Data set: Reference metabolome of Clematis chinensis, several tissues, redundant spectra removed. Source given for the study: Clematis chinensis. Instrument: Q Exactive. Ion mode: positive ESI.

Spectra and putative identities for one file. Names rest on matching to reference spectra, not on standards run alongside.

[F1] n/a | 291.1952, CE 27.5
- 67.055 630 C5H7+
- 79.055 628 C6H7+
- 81.070 764 C6H9+
- 91.055 582 C7H7+
- 93.070 639 C7H9+ (C11H18O3 lost)
- 95.086 374 C7H11+ (C11H16O3 lost)
- 105.070 494 C8H9+ (C10H18O3 lost)
- 107.086 371 C8H11+ (C10H16O3 lost)
- 273.184 584 C18H25O2+ (H2O lost)
- 291.195 1000 C18H27O3+ (precursor)
Which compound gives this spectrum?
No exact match. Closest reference: FA 18:3;O2 ([M+H-H2O]+ 293.2111), shifted by -2.0157 (-H2). That gives C18H27O3+. The scaffold is a hypothesis.

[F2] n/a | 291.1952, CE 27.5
- 55.055 91 C4H7+
- 67.055 56 C5H7+
- 79.055 78 C6H7+
- 81.070 68 C6H9+
- 91.055 84 C7H7+
- 93.070 72 C7H9+ (C11H18O3 lost)
- 105.070 66 C8H9+ (C10H18O3 lost)
- 119.086 49 C9H11+ (C9H16O3 lost)
- 133.065 42 C9H9O+ (C9H18O2 lost)
- 291.195 1000 C18H27O3+ (precursor)
Annotation?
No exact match. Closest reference: FA 18:4;O ([M+H]+ 293.2111), shifted by -2.0157 (-H2). That gives C18H26O3 ([M+H]+). Likely change: two fewer hydrogens (one more ring or double bond). The scaffold is a hypothesis.

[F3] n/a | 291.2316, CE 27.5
- 67.055 408 C5H7+
- 79.055 678 C6H7+
- 81.070 516 C6H9+
- 93.070 1000 C7H9+ (C12H22O2 lost)
- 95.086 360 C7H11+ (C12H20O2 lost)
- 107.086 642 C8H11+ (C11H20O2 lost)
- 121.101 490 C9H13+ (C10H18O2 lost)
- 135.117 716 C10H15+ (C9H16O2 lost)
- 149.132 440 C11H17+ (C8H14O2 lost)
- 291.231 758 C19H31O2+ (precursor)
Best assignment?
The ion is C19H31O2+. Confidence 1.00.

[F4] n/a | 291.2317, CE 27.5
- 67.055 320 C5H7+
- 79.055 581 C6H7+
- 81.070 478 C6H9+
- 93.070 799 C7H9+ (C12H22O2 lost)
- 95.086 324 C7H11+ (C12H20O2 lost)
- 107.086 568 C8H11+ (C11H20O2 lost)
- 121.101 451 C9H13+ (C10H18O2 lost)
- 135.117 520 C10H15+ (C9H16O2 lost)
- 149.132 445 C11H17+ (C8H14O2 lost)
- 291.231 1000 C19H31O2+ (precursor)
Annotation?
The ion is C19H31O2+. Likely class: Fatty Acyls. Confidence 1.00.

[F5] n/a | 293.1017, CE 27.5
- 69.071 573 C5H9+
- 123.044 140 C7H7O2+ (C8H10O4 lost)
- 205.050 158 C11H9O4+ (C4H8O2 lost)
- 207.029 725 C10H7O5+ (C5H10O lost)
- 209.044 243 C10H9O5+ (C5H8O lost)
- 218.021 143 C11H6O5+•
- 219.029 950 C11H7O5+ (C4H10O lost)
- 233.044 472 C12H9O5+ (C3H8O lost)
- 275.091 844 C15H15O5+ (H2O lost)
- 293.101 1000 C15H17O6+ (precursor)
What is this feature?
Ion C15H17O6+, likely [M+H]+ of C15H16O6; structure open. Likely class: Coumarins and derivatives. Confidence 0.96.

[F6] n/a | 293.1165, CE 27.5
- 78.038 312 C2H8NS+
- 85.029 174 C4H5O2+
- 102.038 421 C4H8NS+ (C7H13NO5 lost)
- 103.039 326 C4H7O3+ (C7H14N2O2S lost)
- 126.055 339 C6H8NO2+ (C5H13NO3S lost)
- 131.064 207 C5H11N2S+ (C6H10O5 lost)
- 132.048 155 C5H10NOS+ (C6H11NO4 lost)
- 149.074 1000 C5H13N2OS+ (C6H8O4 lost)
- 180.066 270 C9H10NO3+ (C2H11NO2S lost)
- 293.118 783 C11H21N2O5S+ (precursor)
Identity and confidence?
The ion is C11H21N2O5S+. Confidence 0.91.

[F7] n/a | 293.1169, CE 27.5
- 207.080 70 C15H11O+ (C4H6O2 lost)
- 218.072 33 C16H10O+•
- 219.080 125 C16H11O+ (C3H6O2 lost)
- 235.075 191 C16H11O2+ (C3H6O lost)
- 247.075 261 C17H11O2+ (C2H6O lost)
- 251.057 43
- 262.099 321 C18H14O2+•
- 263.070 226 C17H11O3+ (C2H6 lost)
- 278.093 320 C18H14O3+•
- 293.117 1000 C19H17O3+ (precursor)
What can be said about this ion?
The ion is C19H17O3+. Confidence 1.00.

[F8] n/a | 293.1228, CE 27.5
- 57.034 123 C3H5O+
- 69.034 97 C4H5O+
- 71.050 317 C4H7O+
- 75.045 96 C3H7O2+
- 83.050 262 C5H7O+
- 85.029 1000 C4H5O2+
- 95.049 97 C6H7O+ (C6H14O7 lost)
- 111.044 216 C6H7O2+ (C6H14O6 lost)
- 129.055 284 C6H9O3+ (C6H12O5 lost)
- 153.055 107 C8H9O3+ (C4H12O5 lost)
Annotation?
The ion is C12H21O8+. Confidence 1.00.

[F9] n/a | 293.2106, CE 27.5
- 55.055 354 C4H7+
- 67.055 563 C5H7+
- 79.055 478 C6H7+
- 81.070 682 C6H9+
- 93.070 365 C7H9+
- 95.086 425 C7H11+ (C11H18O3 lost)
- 105.070 397 C8H9+ (C10H20O3 lost)
- 107.086 538 C8H11+ (C10H18O3 lost)
- 275.200 1000 C18H27O2+ (H2O lost)
- 293.210 372 C18H29O3+ (precursor)
Best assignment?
The ion is C18H29O3+. Likely class: Fatty Acyls. Confidence 1.00.

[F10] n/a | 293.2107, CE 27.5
- 55.055 1000 C4H7+
- 67.055 637 C5H7+
- 79.055 674 C6H7+
- 81.070 828 C6H9+
- 83.086 542 C6H11+
- 97.102 883 C7H13+ (C11H16O3 lost)
- 107.086 602 C8H11+ (C10H18O3 lost)
- 125.096 642 C8H13O+ (C10H16O2 lost)
- 275.200 932 C18H27O2+ (H2O lost)
- 293.209 685 C18H29O3+ (precursor)
Which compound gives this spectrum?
FA 18:3;O2, C18H30O4, [M+H-H2O]+ (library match). The places of the oxygens and of any double bond are not determined.

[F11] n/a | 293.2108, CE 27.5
- 67.055 515 C5H7+
- 79.055 473 C6H7+
- 81.071 691 C6H9+
- 91.055 363 C7H7+
- 93.070 323 C7H9+
- 95.086 319 C7H11+ (C11H18O3 lost)
- 105.070 347 C8H9+ (C10H20O3 lost)
- 107.086 441 C8H11+ (C10H18O3 lost)
- 275.200 1000 C18H27O2+ (H2O lost)
- 293.210 364 C18H29O3+ (precursor)
Best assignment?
The ion is C18H29O3+. Confidence 1.00.

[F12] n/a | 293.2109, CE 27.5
- 55.055 386 C4H7+
- 67.055 476 C5H7+
- 69.071 407 C5H9+
- 81.070 1000 C6H9+
- 93.070 375 C7H9+
- 95.086 725 C7H11+ (C11H18O3 lost)
- 109.101 497 C8H13+ (C10H16O3 lost)
- 121.101 345 C9H13+ (C9H16O3 lost)
- 275.200 492 C18H27O2+ (H2O lost)
- 293.211 760 C18H29O3+ (precursor)
Annotation?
FA 18:2;O3, C18H32O5, [M+H-2H2O]+ (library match). Compound class: fatty acid.

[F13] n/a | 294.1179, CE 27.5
- 69.034 308 C4H5O+
- 69.921 87
- 85.029 208 C4H5O2+
- 97.029 478 C5H5O2+ (C6H15NO6 lost)
- 108.045 58
- 115.039 1000 C5H7O3+ (C6H13NO5 lost)
- 127.039 92 C6H7O3+ (C5H13NO5 lost)
- 133.050 77 C5H9O4+ (C6H11NO4 lost)
- 161.995 155
- 259.082 81 C11H15O7+ (H2O + NH3 lost)
What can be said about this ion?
Ion C11H20NO8+, likely [M+NH4]+ of C11H16O8; structure open. Confidence 0.96.
Possible structures for C11H16O8 [M+NH4]+ (probability): 32% Ranunculin, O=C1C=CC(COC2OC(CO)C(O)C(O)C2O)O1 | 4% O=C1OCC=C1COC1OC(CO)C(O)C(O)C1O | 4% Siphonoside, O=C1C=C(COC2OC(CO)C(O)C(O)C2O)CO1 | 3% CC1=CC(OC2OC(CO)C(O)C(O)C2O)OC1=O (in silico) | 57% not listed

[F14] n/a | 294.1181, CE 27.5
- 56.966 152
- 69.034 404 C4H5O+
- 84.081 322
- 85.029 976 C4H5O2+
- 97.029 630 C5H5O2+ (C6H15NO6 lost)
- 98.976 152
- 115.039 1000 C5H7O3+ (C6H13NO5 lost)
- 127.039 316 C6H7O3+ (C5H13NO5 lost)
- 145.049 404 C6H9O4+ (C5H11NO4 lost)
- 259.081 165 C11H15O7+ (H2O + NH3 lost)
Identity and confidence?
The ion is C11H20NO8+. Confidence 1.00.

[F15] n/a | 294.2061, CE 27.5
- 122.036 65
- 137.060 1000 C8H9O2+ (C9H19NO lost)
- 141.127 32
Annotation?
The ion is C17H28NO3+. Confidence 1.00.

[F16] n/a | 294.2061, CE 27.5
- 122.036 67
- 137.060 1000 C8H9O2+ (C9H19NO lost)
What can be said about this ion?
The ion is C17H28NO3+. Likely class: Phenols. Confidence 1.00.

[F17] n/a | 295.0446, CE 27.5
- 85.029 42 C4H5O2+
- 89.039 69 C7H5+
- 117.034 90 C8H5O+ (C5H6O7 lost)
- 135.044 191 C8H7O2+ (C5H4O6 lost)
- 145.028 140 C9H5O2+ (C4H6O6 lost)
- 163.039 1000 C9H7O3+ (C4H4O5 lost)
Which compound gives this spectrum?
The ion is C13H11O8+. Likely class: Cinnamic acids and derivatives. Confidence 1.00.

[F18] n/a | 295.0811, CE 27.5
- 69.034 816 C4H5O+
- 89.039 83 C7H5+
- 97.029 860 C5H5O2+ (C9H10O5 lost)
- 115.039 732 C5H7O3+ (C9H8O4 lost)
- 117.034 125 C8H5O+ (C6H10O6 lost)
- 135.044 223 C8H7O2+ (C6H8O5 lost)
- 145.028 148 C9H5O2+ (C5H10O5 lost)
- 163.039 1000 C9H7O3+ (C5H8O4 lost)
- 181.049 168 C9H9O4+ (C5H6O3 lost)
- 295.081 185 C14H15O7+ (precursor)
Best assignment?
The ion is C14H15O7+. Likely class: Cinnamic acids and derivatives. Confidence 1.00.

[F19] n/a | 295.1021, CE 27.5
- 57.034 235 C3H5O+
- 69.034 1000 C4H5O+
- 81.034 222 C5H5O+
- 81.071 338 C6H9+
- 85.029 694 C4H5O2+
- 87.045 341 C4H7O2+
- 97.029 632 C5H5O2+ (C6H14O7 lost)
- 115.039 508 C5H7O3+ (C6H12O6 lost)
- 133.050 561 C5H9O4+ (C6H10O5 lost)
- 145.049 249 C6H9O4+ (C5H10O5 lost)
Which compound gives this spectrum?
The ion is C11H19O9+. Confidence 1.00.

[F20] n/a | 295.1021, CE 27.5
- 55.019 177 C3H3O+
- 57.034 310 C3H5O+
- 61.029 183 C2H5O2+
- 69.034 395 C4H5O+
- 73.029 475 C3H5O2+
- 85.029 1000 C4H5O2+
- 97.029 489 C5H5O2+ (C6H14O7 lost)
- 115.039 252 C5H7O3+ (C6H12O6 lost)
- 127.039 213 C6H7O3+ (C5H12O6 lost)
- 133.050 446 C5H9O4+ (C6H10O5 lost)
Best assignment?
The ion is C11H19O9+. Confidence 1.00.
Possible structures for C11H20O10 [M+H-H2O]+ (probability): 15% Vicianose, OC1COC(OCC2OC(O)C(O)C(O)C2O)C(O)C1O | 3% O=CC(O)C(O)C(O)COC1OC(CO)C(O)C(O)C1O | 82% not listed

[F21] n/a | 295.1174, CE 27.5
- 163.039 110 C9H7O3+ (C6H12O3 lost)
- 177.055 263 C10H9O3+ (C5H10O3 lost)
- 188.047 139 C11H8O3+•
- 191.034 402 C10H7O4+ (C5H12O2 lost)
- 192.041 106 C10H8O4+•
- 205.049 92 C11H9O4+ (C4H10O2 lost)
- 206.057 102 C11H10O4+•
- 249.112 62 C14H17O4+ (CH2O2 lost)
- 277.107 273 C15H17O5+ (H2O lost)
- 295.117 1000 C15H19O6+ (precursor)
Best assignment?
Ion C15H19O6+, likely [M+H]+ of C15H18O6; structure open. Confidence 0.99.
Possible structures for C15H18O6 [M+H]+ (probability): 33% COc1c(CC(O)C(C)(C)O)cc2ccc(=O)oc2c1O | 4% 7-methoxy-6-(1,2,3-trihydroxy-3-methylbutyl)chromen-2-one, COc1cc2oc(=O)ccc2cc1C(O)C(O)C(C)(C)O | 63% not listed

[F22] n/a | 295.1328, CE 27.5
- 103.055 387 C8H7+ (C11H12O3 lost)
- 105.070 203 C8H9+ (C11H10O3 lost)
- 121.065 135 C8H9O+ (C11H10O2 lost)
- 131.049 340 C9H7O+ (C10H12O2 lost)
- 133.065 668 C9H9O+ (C10H10O2 lost)
- 135.080 319 C9H11O+ (C10H8O2 lost)
- 145.065 200 C10H9O+ (C9H10O2 lost)
- 151.075 214 C9H11O2+ (C10H8O lost)
- 163.075 1000 C10H11O2+ (C9H8O lost)
- 295.133 258 C19H19O3+ (precursor)
Identity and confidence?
The ion is C19H19O3+. Confidence 0.99.

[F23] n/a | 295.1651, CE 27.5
- 85.029 70
- 86.097 49 C5H12N+
- 91.055 251 C7H7+
- 119.049 167 C8H7O+ (C7H16N2O3 lost)
- 136.076 1000 C8H10NO+ (C7H13NO3 lost)
- 295.164 61 C15H23N2O4+ (precursor)
Identity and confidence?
Putatively H-Tyr-Leu-OH (C15H22N2O4, [M+H]+): CC(C)CC(NC(=O)C(N)Cc1ccc(O)cc1)C(=O)O The isomer H-Tyr-Ile-OH (CCC(C)C(NC(=O)C(N)Cc1ccc(O)cc1)C(=O)O) fits about as well.

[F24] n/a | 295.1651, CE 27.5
- 71.050 109 C4H7O+
- 85.065 156 C5H9O+
- 107.050 67 C7H7O+ (C8H16N2O3 lost)
- 135.044 102 C8H7O2+ (C7H16N2O2 lost)
- 163.039 241 C9H7O3+ (C6H16N2O lost)
- 193.050 82 C10H9O4+ (C5H14N2 lost)
- 193.097 645 C10H13N2O2+ (C5H10O2 lost)
- 263.139 1000 C14H19N2O3+ (CH4O lost)
- 277.154 113 C15H21N2O3+ (H2O lost)
- 295.165 518 C15H23N2O4+ (precursor)
Best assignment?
Ion C15H23N2O4+, likely [M+H]+ of C15H22N2O4; structure open. Confidence 0.90.

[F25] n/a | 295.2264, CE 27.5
- 55.055 617 C4H7+
- 67.055 891 C5H7+
- 69.071 433 C5H9+
- 79.055 546 C6H7+
- 81.070 831 C6H9+
- 91.055 408 C7H7+
- 93.070 606 C7H9+
- 95.086 636 C7H11+
- 277.216 1000 C18H29O2+ (H2O lost)
- 295.227 516 C18H31O3+ (precursor)
What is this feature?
The ion is C18H31O3+. Confidence 1.00.

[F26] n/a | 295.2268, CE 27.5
- 55.055 601 C4H7+
- 67.055 808 C5H7+
- 69.071 538 C5H9+
- 79.055 673 C6H7+
- 81.071 878 C6H9+
- 93.070 782 C7H9+
- 95.086 645 C7H11+
- 173.060 555
- 277.216 759 C18H29O2+ (H2O lost)
- 295.226 1000 C18H31O3+ (precursor)
Annotation?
The ion is C18H31O3+. Confidence 1.00.

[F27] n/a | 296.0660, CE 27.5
- 60.082 47 C3H10N+ protonated trimethylamine
- 86.097 218 C5H12N+
- 104.107 1000 C5H14NO+ choline
- 236.992 315 C5H11KO6P+ (piece *CCOP(=O)([O-])OCC(O)CO)
- 296.066 286 C8H20KNO6P+ (precursor)
Annotation?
[M+K]+ of C8H20NO6P: Glycero-3-phosphocholine, C[N+](C)(C)CCOP(=O)([O-])OCC(O)CO. Likely class: Glycerophospholipids. Confidence 0.95.
Possible structures for C8H20NO6P [M+K]+ (probability): 95% Glycero-3-phosphocholine, C[N+](C)(C)CCOP(=O)([O-])OCC(O)CO | 5% not listed

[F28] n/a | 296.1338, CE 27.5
- 71.050 133 C4H7O+
- 81.034 42 C5H5O+
- 97.029 51 C5H5O2+ (C6H17NO6 lost)
- 99.044 1000 C5H7O2+ (C6H15NO6 lost)
- 117.055 169 C5H9O3+ (C6H13NO5 lost)
- 145.050 40 C6H9O4+ (C5H13NO4 lost)
- 243.086 35
- 261.096 35
Annotation?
Ion C11H22NO8+, likely [M+NH4]+ of C11H18O8; structure open. Confidence 0.98.

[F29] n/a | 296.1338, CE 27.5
- 56.966 84
- 71.050 118 C4H7O+
- 97.029 46 C5H5O2+ (C6H17NO6 lost)
- 99.044 1000 C5H7O2+ (C6H15NO6 lost)
- 117.055 171 C5H9O3+ (C6H13NO5 lost)
- 173.012 52
- 191.023 50
- 234.997 47
- 243.086 40 C11H15O6+ (2 H2O + NH3 lost)
- 273.013 76
Best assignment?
Ion C11H22NO8+, likely [M+NH4]+ of C11H18O8; structure open. Confidence 0.95.

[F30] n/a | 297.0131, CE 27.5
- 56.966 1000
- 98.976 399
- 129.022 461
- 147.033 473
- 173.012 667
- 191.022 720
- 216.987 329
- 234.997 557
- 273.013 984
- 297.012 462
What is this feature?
Unknown.

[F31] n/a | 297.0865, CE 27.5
- 169.065 34
- 196.075 127 C13H10NO+ (C3H3NO3 lost)
- 197.060 43 C13H9O2+ (C3H4N2O2 lost)
- 206.059 37
- 223.062 63
- 224.070 225 C14H10NO2+ (C2H3NO2 lost)
- 251.057 36
- 252.065 145 C15H10NO3+ (CH3NO lost)
- 270.076 1000 C15H12NO4+ (HCN lost)
- 271.079 42
Identity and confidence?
Tentative composition C16H13N2O4+. Confidence 0.79.

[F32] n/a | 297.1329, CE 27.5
- 67.055 315 C5H7+
- 69.034 89 C4H5O+
- 81.070 140 C6H9+
- 95.086 121 C7H11+
- 97.029 392 C5H5O2+
- 109.101 497 C8H13+ (C7H8O6 lost)
- 119.086 73 C9H11+ (C6H10O6 lost)
- 137.096 1000 C9H13O+ (C6H8O5 lost)
- 165.091 748 C10H13O2+ (C5H8O4 lost)
- 297.134 100 C15H21O6+ (precursor)
Identity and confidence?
Ion C15H21O6+, likely [M+H]+ of C15H20O6; structure open. Confidence 0.80.

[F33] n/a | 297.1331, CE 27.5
- 109.029 283 C6H5O2+ (C9H16O4 lost)
- 127.039 349 C6H7O3+ (C9H14O3 lost)
- 173.096 438 C12H13O+ (C3H8O5 lost)
- 177.091 295 C11H13O2+ (C4H8O4 lost)
- 191.106 279 C12H15O2+ (C3H6O4 lost)
- 219.101 482 C13H15O3+ (C2H6O3 lost)
- 221.117 451 C13H17O3+ (C2H4O3 lost)
- 247.096 1000 C14H15O4+ (CH6O2 lost)
- 265.108 488 C14H17O5+ (CH4O lost)
- 279.123 986 C15H19O5+ (H2O lost)
Identity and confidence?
Ion C15H21O6+, likely [M+H]+ of C15H20O6; structure open. Confidence 0.93.

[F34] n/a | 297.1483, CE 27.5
- 81.070 44 C6H9+
- 91.055 115 C7H7+
- 95.086 35
- 109.101 77 C8H13+ (C11H8O3 lost)
- 119.049 52 C8H7O+ (C11H14O2 lost)
- 123.117 100 C9H15+ (C10H6O3 lost)
- 147.044 216 C9H7O2+ (C10H14O lost)
- 175.039 1000 C10H7O3+ (C9H14 lost)
- 189.054 50 C11H9O3+ (C8H12 lost)
- 297.148 129 C19H21O3+ (precursor)
What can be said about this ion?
The ion is C19H21O3+. Confidence 1.00.

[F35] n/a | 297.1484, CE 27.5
- 81.070 43 C6H9+
- 91.055 115 C7H7+
- 95.086 35
- 109.101 76 C8H13+ (C11H8O3 lost)
- 119.049 54 C8H7O+ (C11H14O2 lost)
- 123.117 104 C9H15+ (C10H6O3 lost)
- 147.044 232 C9H7O2+ (C10H14O lost)
- 175.039 1000 C10H7O3+ (C9H14 lost)
- 189.054 47 C11H9O3+ (C8H12 lost)
- 297.148 123 C19H21O3+ (precursor)
Identity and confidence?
The ion is C19H21O3+. Confidence 1.00.

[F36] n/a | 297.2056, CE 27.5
- 98.976 188
- 116.986 169
- 123.080 136 C8H11O+ (C9H18O3 lost)
- 135.080 300 C9H11O+ (C8H18O3 lost)
- 191.143 696 C13H19O+ (C4H10O3 lost)
- 233.153 1000 C15H21O2+ (C2H8O2 lost)
- 265.179 181 C16H25O3+ (CH4O lost)
- 274.975 195
- 292.985 132
- 297.206 276 C17H29O4+ (precursor)
Annotation?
Ion C17H29O4+, likely [M+H]+ of C17H28O4; structure open. Confidence 0.80.

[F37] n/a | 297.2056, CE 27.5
- 98.976 188
- 116.986 169
- 123.080 136 C8H11O+ (C9H18O3 lost)
- 135.080 300 C9H11O+ (C8H18O3 lost)
- 191.143 696 C13H19O+ (C4H10O3 lost)
- 233.153 1000 C15H21O2+ (C2H8O2 lost)
- 265.179 181 C16H25O3+ (CH4O lost)
- 274.975 195
- 292.985 132
- 297.206 276 C17H29O4+ (precursor)
Best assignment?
Ion C17H29O4+, likely [M+H]+ of C17H28O4; structure open. Confidence 0.80.

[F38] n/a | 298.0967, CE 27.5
- 61.011 55 C2H5S+
- 136.062 1000 C5H6N5+ protonated adenine
- 298.097 31 C11H16N5O3S+ (precursor)
What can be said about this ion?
C11H15N5O3S, seen as [M+H]+. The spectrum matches 5'-methylthioadenosine, CSCC1OC(n2cnc3c(N)ncnc32)C(O)C1O (MSI level 2).
